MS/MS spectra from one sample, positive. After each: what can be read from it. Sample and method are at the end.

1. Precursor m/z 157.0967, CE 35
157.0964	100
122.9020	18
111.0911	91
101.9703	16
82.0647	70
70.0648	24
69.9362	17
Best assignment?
Ion formula C7H13N2O2+; adduct and structure open. May be an in-source fragment. (p = 0.99). Observed at 8.9 min.
Peak formulas, by exact mass: 157.0964 C7H13N2O2+ (precursor) | 111.0911 C6H11N2+ | 82.0647 C5H8N+ | 70.0648 C4H8N+

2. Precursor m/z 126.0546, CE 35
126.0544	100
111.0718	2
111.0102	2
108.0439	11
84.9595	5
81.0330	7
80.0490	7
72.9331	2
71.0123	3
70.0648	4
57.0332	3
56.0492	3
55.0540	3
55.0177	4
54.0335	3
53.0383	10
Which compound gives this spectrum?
Ion formula C6H8NO2+; adduct and structure open. (p = 1.00). Observed at 8.9 min.
Peak formulas, by exact mass: 126.0544 C6H8NO2+ (precursor) | 108.0439 C6H6NO+ | 81.0330 C5H5O+ | 80.0490 C5H6N+ | 71.0123 C3H3O2+ | 70.0648 C4H8N+ | 57.0332 C3H5O+ | 56.0492 C3H6N+ | 55.0540 C4H7+ | 55.0177 C3H3O+ | 54.0335 C3H4N+ | 53.0383 C4H5+

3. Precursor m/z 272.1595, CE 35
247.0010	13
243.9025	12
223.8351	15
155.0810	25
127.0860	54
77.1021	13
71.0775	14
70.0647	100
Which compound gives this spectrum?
Likely formula C12H21N3O4 ([M+H]+, ion C12H22N3O4+). (p = 0.96). Observed at 9.0 min.
Possible structures for C12H21N3O4 [M+H]+ (probability): 0.25 Gly-Pro-Val, CC(C)C(NC(=O)C1CCCN1C(=O)CN)C(=O)O | 0.75 other
Peak formulas, by exact mass: 155.0810 C7H11N2O2+ | 127.0860 C6H11N2O+ | 70.0647 C4H8N+

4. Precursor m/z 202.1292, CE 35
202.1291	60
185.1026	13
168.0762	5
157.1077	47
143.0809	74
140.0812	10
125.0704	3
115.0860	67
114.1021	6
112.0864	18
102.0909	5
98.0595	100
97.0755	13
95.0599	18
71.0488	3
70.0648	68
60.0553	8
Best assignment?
Likely formula C7H15N5O2 ([M+H]+, ion C7H16N5O2+). Class: Carboxylic acids and derivatives. (p = 0.99). Observed at 9.1 min.
Possible structures for C7H15N5O2 [M+H]+ (probability): 0.08 NC(N)=NCCCC(N)C(=O)NC=O (in silico) | 0.07 5-(diaminomethylideneamino)-2-formamidopentanamide, NC(=O)C(CCCN=C(N)N)NC=O (in silico) | 0.03 2-(diaminomethylideneamino)-5-formamidopentanamide, NC(=O)C(CCCNC=O)N=C(N)N | 0.82 other
Peak formulas, by exact mass: 202.1291 C7H16N5O2+ (precursor) | 185.1026 C7H13N4O2+ | 157.1077 C6H13N4O+ | 143.0809 C6H11N2O2+ | 140.0812 C6H10N3O+ | 115.0860 C5H11N2O+ | 114.1021 C5H12N3+ | 112.0864 C5H10N3+ | 102.0909 C5H12NO+ | 98.0595 C5H8NO+ | 97.0755 C5H9N2+ | 95.0599 C5H7N2+ | 70.0648 C4H8N+

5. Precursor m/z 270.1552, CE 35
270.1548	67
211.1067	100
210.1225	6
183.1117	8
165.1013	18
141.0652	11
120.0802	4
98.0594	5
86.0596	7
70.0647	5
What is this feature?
Likely formula C11H19N5O3 ([M+H]+, ion C11H20N5O3+). Class: Carboxylic acids and derivatives. (p = 0.96). Observed at 9.2 min.
Possible structures for C11H19N5O3 [M+H]+ (probability): 0.20 N=C(N)NCCCC1NC(=O)C2CC(O)CN2C1=O (in silico) | 0.80 other
Peak formulas, by exact mass: 270.1548 C11H20N5O3+ (precursor) | 211.1067 C10H15N2O3+ | 210.1225 C10H16N3O2+ | 183.1117 C9H15N2O2+ | 165.1013 C9H13N2O+ | 141.0652 C6H9N2O2+ | 98.0594 C5H8NO+ | 86.0596 C4H8NO+ | 70.0647 C4H8N+

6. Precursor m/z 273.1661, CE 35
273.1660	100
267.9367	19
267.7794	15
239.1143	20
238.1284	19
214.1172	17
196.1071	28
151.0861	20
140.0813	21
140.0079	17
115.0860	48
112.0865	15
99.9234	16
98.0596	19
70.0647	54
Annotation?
Likely formula C10H20N6O3 ([M+H]+, ion C10H21N6O3+). Class: Carboxylic acids and derivatives. (p = 0.94). Observed at 9.2 min.
Peak formulas, by exact mass: 273.1660 C10H21N6O3+ (precursor) | 238.1284 C10H16N5O2+ | 214.1172 C9H16N3O3+ | 196.1071 C9H14N3O2+ | 151.0861 C8H11N2O+ | 140.0813 C6H10N3O+ | 140.0079 C4H2N3O3+ | 115.0860 C5H11N2O+ | 112.0865 C5H10N3+ | 98.0596 C5H8NO+ | 70.0647 C4H8N+

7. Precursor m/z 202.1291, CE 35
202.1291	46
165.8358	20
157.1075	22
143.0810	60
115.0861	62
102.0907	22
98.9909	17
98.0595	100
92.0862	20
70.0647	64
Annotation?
Likely formula C7H15N5O2 ([M+H]+, ion C7H16N5O2+). Class: Carboxylic acids and derivatives. (p = 0.94). Observed at 9.2 min.
Possible structures for C7H15N5O2 [M+H]+ (probability): 0.08 NC(N)=NCCCC(N)C(=O)NC=O (in silico) | 0.07 5-(diaminomethylideneamino)-2-formamidopentanamide, NC(=O)C(CCCN=C(N)N)NC=O (in silico) | 0.03 2-(diaminomethylideneamino)-5-formamidopentanamide, NC(=O)C(CCCNC=O)N=C(N)N | 0.82 other
Peak formulas, by exact mass: 202.1291 C7H16N5O2+ (precursor) | 157.1075 C6H13N4O+ | 143.0810 C6H11N2O2+ | 115.0861 C5H11N2O+ | 102.0907 C5H12NO+ | 98.0595 C5H8NO+ | 70.0647 C4H8N+

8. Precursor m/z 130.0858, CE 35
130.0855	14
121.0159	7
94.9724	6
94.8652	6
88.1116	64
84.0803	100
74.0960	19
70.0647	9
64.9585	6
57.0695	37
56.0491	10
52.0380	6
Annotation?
Likely formula C6H11NO2 ([M+H]+, ion C6H12NO2+). (p = 0.93). Observed at 9.2 min.
Possible structures for C6H11NO2 [M+H]+ (probability): 0.04 2-iminohexanoic acid, CCCCC(=N)C(=O)O | 0.04 2-imino-3-methylpentanoic acid, CCC(C)C(=N)C(=O)O | 0.03 Pipecolic acid, O=C(O)C1CCCCN1 | 0.89 other
Peak formulas, by exact mass: 130.0855 C6H12NO2+ (precursor) | 84.0803 C5H10N+ | 74.0960 C4H12N+ | 70.0647 C4H8N+ | 57.0695 C4H9+ | 56.0491 C3H6N+

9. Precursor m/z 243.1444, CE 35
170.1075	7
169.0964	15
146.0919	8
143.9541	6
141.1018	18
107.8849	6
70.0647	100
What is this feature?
Likely formula C10H18N4O3 ([M+H]+, ion C10H19N4O3+). Class: Carboxylic acids and derivatives. (p = 0.99). Observed at 9.2 min.
Possible structures for C10H18N4O3 [M+H]+ (probability): 0.23 CC(NC(=O)C1CCCN1)C(=O)NCC(N)=O (in silico) | 0.77 other
Peak formulas, by exact mass: 169.0964 C8H13N2O2+ | 146.0919 C5H12N3O2+ | 141.1018 C7H13N2O+ | 70.0647 C4H8N+

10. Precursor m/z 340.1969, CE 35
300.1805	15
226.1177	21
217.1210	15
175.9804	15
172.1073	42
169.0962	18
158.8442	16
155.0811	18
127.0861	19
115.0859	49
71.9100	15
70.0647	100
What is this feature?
Likely formula C15H25N5O4 ([M+H]+, ion C15H26N5O4+). Class: Polypeptides. (p = 0.96). Observed at 9.3 min.
Possible structures for C15H25N5O4 [M+H]+ (probability): 0.15 CC(NC(=O)C1CCCN1)C(=O)NCC(=O)N1CCCC1C(N)=O (in silico) | 0.85 other
Peak formulas, by exact mass: 226.1177 C10H16N3O3+ | 172.1073 C7H14N3O2+ | 169.0962 C8H13N2O2+ | 155.0811 C7H11N2O2+ | 127.0861 C6H11N2O+ | 115.0859 C5H11N2O+ | 70.0647 C4H8N+

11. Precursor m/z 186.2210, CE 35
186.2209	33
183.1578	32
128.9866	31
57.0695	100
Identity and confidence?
Ion formula C12H28N+; adduct and structure open. Class: Organonitrogen compounds. (p = 1.00). Observed at 9.3 min.
Peak formulas, by exact mass: 186.2209 C12H28N+ (precursor) | 57.0695 C4H9+

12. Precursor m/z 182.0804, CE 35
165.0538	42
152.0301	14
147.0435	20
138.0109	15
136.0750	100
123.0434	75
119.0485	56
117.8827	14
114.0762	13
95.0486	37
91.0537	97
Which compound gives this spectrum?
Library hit: Tyrosine; C9H11NO3; [M+H]+; NC(Cc1ccc(O)cc1)C(=O)O. Class: Organic acids and derivatives > Carboxylic acids and derivatives. Observed at 9.3 min.
Peak formulas, by exact mass: 165.0538 C9H9O3+ | 147.0435 C9H7O2+ | 136.0750 C8H10NO+ | 123.0434 C7H7O2+ | 119.0485 C8H7O+ | 95.0486 C6H7O+ | 91.0537 C7H7+

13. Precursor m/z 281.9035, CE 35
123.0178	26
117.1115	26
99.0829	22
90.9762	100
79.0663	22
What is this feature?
Unassigned. Observed at 9.3 min.

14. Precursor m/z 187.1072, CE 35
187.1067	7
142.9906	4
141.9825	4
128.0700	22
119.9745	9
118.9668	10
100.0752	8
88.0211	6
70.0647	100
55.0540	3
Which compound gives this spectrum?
Likely formula C8H14N2O3 ([M+H]+, ion C8H15N2O3+). (p = 0.93). Observed at 9.3 min.
Possible structures for C8H14N2O3 [M+H]+ (probability): 0.38 H-pro-ala-oh, CC(NC(=O)C1CCCN1)C(=O)O | 0.04 Alanyl-proline, CC(N)C(=O)N1CCCC1C(=O)O | 0.58 other
Peak formulas, by exact mass: 187.1067 C8H15N2O3+ (precursor) | 128.0700 C6H10NO2+ | 100.0752 C5H10NO+ | 70.0647 C4H8N+

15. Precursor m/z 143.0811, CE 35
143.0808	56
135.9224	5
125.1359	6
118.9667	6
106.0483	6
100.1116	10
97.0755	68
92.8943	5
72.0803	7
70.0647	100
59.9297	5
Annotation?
Ion formula C6H11N2O2+; adduct and structure open. Class: Carboxylic acids and derivatives. (p = 1.00). Observed at 9.3 min.
Peak formulas, by exact mass: 143.0808 C6H11N2O2+ (precursor) | 97.0755 C5H9N2+ | 72.0803 C4H10N+ | 70.0647 C4H8N+

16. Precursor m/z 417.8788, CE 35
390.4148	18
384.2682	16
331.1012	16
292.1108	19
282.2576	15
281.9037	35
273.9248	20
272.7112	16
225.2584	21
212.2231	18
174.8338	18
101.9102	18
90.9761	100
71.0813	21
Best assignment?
No annotation. Observed at 9.4 min.

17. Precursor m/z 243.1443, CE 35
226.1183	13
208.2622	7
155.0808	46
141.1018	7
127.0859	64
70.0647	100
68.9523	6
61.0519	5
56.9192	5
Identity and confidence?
Likely formula C10H18N4O3 ([M+H]+, ion C10H19N4O3+). (p = 0.99). Observed at 9.4 min.
Possible structures for C10H18N4O3 [M+H]+ (probability): 0.23 CC(NC(=O)C1CCCN1C(=O)CN)C(N)=O (in silico) | 0.77 other
Peak formulas, by exact mass: 226.1183 C10H16N3O3+ | 155.0808 C7H11N2O2+ | 141.1018 C7H13N2O+ | 127.0859 C6H11N2O+ | 70.0647 C4H8N+

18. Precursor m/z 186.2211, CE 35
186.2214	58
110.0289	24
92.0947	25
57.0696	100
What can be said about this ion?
Ion formula C12H28N+; adduct and structure open. Class: Organonitrogen compounds. (p = 1.00). Observed at 9.4 min.
Peak formulas, by exact mass: 186.2214 C12H28N+ (precursor) | 57.0696 C4H9+

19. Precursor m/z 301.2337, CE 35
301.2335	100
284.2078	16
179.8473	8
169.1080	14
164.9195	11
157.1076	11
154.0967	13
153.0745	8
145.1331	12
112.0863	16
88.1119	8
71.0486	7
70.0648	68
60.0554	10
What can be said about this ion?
Likely formula C13H28N6O2 ([M+H]+, ion C13H29N6O2+). Class: Carboxylic acids and derivatives. (p = 0.99). Observed at 9.4 min.
Possible structures for C13H28N6O2 [M+H]+ (probability): 0.09 CC(C)CCNC(=O)CNC(=O)C(N)CCCN=C(N)N (in silico) | 0.08 CCC(C)CNC(=O)CNC(=O)C(N)CCCN=C(N)N (in silico) | 0.83 other
Peak formulas, by exact mass: 301.2335 C13H29N6O2+ (precursor) | 169.1080 C7H13N4O+ | 157.1076 C6H13N4O+ | 154.0967 C7H12N3O+ | 145.1331 C7H17N2O+ | 112.0863 C5H10N3+ | 88.1119 C5H14N+ | 71.0486 C4H7O+ | 70.0648 C4H8N+

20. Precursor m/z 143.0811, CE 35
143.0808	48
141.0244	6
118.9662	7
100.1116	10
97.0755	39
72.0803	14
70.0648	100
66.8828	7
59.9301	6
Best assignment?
Ion formula C6H11N2O2+; adduct and structure open. Class: Carboxylic acids and derivatives. (p = 1.00). Observed at 9.4 min.
Peak formulas, by exact mass: 143.0808 C6H11N2O2+ (precursor) | 97.0755 C5H9N2+ | 72.0803 C4H10N+ | 70.0648 C4H8N+

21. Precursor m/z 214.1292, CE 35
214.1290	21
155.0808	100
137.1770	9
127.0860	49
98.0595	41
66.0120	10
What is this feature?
Likely formula C8H15N5O2 ([M+H]+, ion C8H16N5O2+). Class: Carboxylic acids and derivatives. (p = 0.96). Observed at 9.4 min.
Possible structures for C8H15N5O2 [M+H]+ (probability): 0.47 2-[3-[(2S)-3,6-dioxopiperazin-2-yl]propyl]guanidine, NC(N)=NCCCC1NC(=O)CNC1=O | 0.53 other
Peak formulas, by exact mass: 214.1290 C8H16N5O2+ (precursor) | 155.0808 C7H11N2O2+ | 127.0860 C6H11N2O+ | 98.0595 C5H8NO+

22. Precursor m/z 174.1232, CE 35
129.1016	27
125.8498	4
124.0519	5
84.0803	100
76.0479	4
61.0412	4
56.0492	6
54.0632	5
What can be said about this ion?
Likely formula C7H15N3O2 ([M+H]+, ion C7H16N3O2+). Class: Carboxylic acids and derivatives. (p = 0.96). Observed at 9.4 min.
Peak formulas, by exact mass: 129.1016 C6H13N2O+ | 84.0803 C5H10N+ | 56.0492 C3H6N+

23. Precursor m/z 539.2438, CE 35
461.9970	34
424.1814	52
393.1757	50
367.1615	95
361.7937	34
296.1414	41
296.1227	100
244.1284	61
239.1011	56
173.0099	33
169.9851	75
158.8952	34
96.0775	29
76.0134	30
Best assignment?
No annotation. Observed at 9.5 min.

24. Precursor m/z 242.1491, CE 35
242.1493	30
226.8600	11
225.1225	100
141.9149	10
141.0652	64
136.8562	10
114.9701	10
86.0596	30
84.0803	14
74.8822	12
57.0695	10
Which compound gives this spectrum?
Tentative composition C11H20N3O3+. (p = 0.85). Observed at 9.5 min.
Peak formulas, by exact mass: 242.1493 C11H20N3O3+ (precursor) | 225.1225 C11H17N2O3+ | 141.0652 C6H9N2O2+ | 86.0596 C4H8NO+ | 84.0803 C5H10N+ | 57.0695 C4H9+

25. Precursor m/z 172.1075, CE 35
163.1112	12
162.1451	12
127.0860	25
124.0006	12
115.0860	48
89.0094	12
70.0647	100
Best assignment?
Likely formula C7H13N3O2 ([M+H]+, ion C7H14N3O2+). Class: Carboxylic acids and derivatives. (p = 0.97). Observed at 9.5 min.
Possible structures for C7H13N3O2 [M+H]+ (probability): 0.25 1-(2-aminoacetyl)pyrrolidine-2-carboxamide, NCC(=O)N1CCCC1C(N)=O | 0.03 N-(2-aminoacetyl)pyrrolidine-2-carboxamide, NCC(=O)NC(=O)C1CCCN1 | 0.72 other
Peak formulas, by exact mass: 127.0860 C6H11N2O+ | 115.0860 C5H11N2O+ | 70.0647 C4H8N+

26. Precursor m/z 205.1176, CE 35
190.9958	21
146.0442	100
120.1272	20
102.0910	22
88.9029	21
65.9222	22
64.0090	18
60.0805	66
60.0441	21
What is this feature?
Ion formula C8H17N2O4+; adduct and structure open. Class: Carboxylic acids and derivatives. (p = 0.93). Observed at 9.6 min.
Possible structures for C8H17N2O4 [M]+ (probability): 0.20 C[N+](C)(C)CC(=O)NC(CO)C(=O)O | 0.80 other
Peak formulas, by exact mass: 146.0442 C5H8NO4+ | 102.0910 C5H12NO+ | 60.0805 C3H10N+ | 60.0441 C2H6NO+

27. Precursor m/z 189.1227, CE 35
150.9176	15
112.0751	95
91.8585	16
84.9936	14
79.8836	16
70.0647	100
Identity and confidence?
Ion formula C8H17N2O3+; adduct and structure open. (p = 0.99). Observed at 9.6 min.
Possible structures for C8H16N2O3 [M+H]+ (probability): 0.19 CC(=O)NCCCC(N)CC(=O)O | 0.81 other
Peak formulas, by exact mass: 112.0751 C6H10NO+ | 70.0647 C4H8N+

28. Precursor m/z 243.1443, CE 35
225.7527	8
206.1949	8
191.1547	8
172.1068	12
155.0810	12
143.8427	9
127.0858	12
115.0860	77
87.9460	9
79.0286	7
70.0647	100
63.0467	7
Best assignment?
Likely formula C10H18N4O3 ([M+H]+, ion C10H19N4O3+). (p = 0.98). Observed at 9.6 min.
Possible structures for C10H18N4O3 [M+H]+ (probability): 0.21 CC(N)C(=O)NCC(=O)N1CCCC1C(N)=O (in silico) | 0.79 other
Peak formulas, by exact mass: 172.1068 C7H14N3O2+ | 155.0810 C7H11N2O2+ | 127.0858 C6H11N2O+ | 115.0860 C5H11N2O+ | 79.0286 C4H3N2+ | 70.0647 C4H8N+

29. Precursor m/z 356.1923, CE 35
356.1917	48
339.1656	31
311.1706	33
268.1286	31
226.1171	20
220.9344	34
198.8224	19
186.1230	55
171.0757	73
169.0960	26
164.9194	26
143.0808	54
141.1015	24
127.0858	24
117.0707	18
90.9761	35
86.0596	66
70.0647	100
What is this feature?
Likely formula C15H25N5O5 ([M+H]+, ion C15H26N5O5+). Class: Carboxylic acids and derivatives. (p = 0.97). Observed at 9.7 min.
Peak formulas, by exact mass: 356.1917 C15H26N5O5+ (precursor) | 339.1656 C15H23N4O5+ | 311.1706 C14H23N4O4+ | 268.1286 C12H18N3O4+ | 226.1171 C10H16N3O3+ | 186.1230 C8H16N3O2+ | 171.0757 C7H11N2O3+ | 169.0960 C8H13N2O2+ | 143.0808 C6H11N2O2+ | 141.1015 C7H13N2O+ | 127.0858 C6H11N2O+ | 86.0596 C4H8NO+ | 70.0647 C4H8N+

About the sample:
Sample origin: Homo sapiens
Mass spectrometer: Obitrap ID-X Tribrid
Time: 2-10 days (fresh, pre-placement)
Clinical group: deceased body donor
Method: HILIC, positive ESI, metabolomics
Decomposition stage: Fresh
Material: tibial bone
Study: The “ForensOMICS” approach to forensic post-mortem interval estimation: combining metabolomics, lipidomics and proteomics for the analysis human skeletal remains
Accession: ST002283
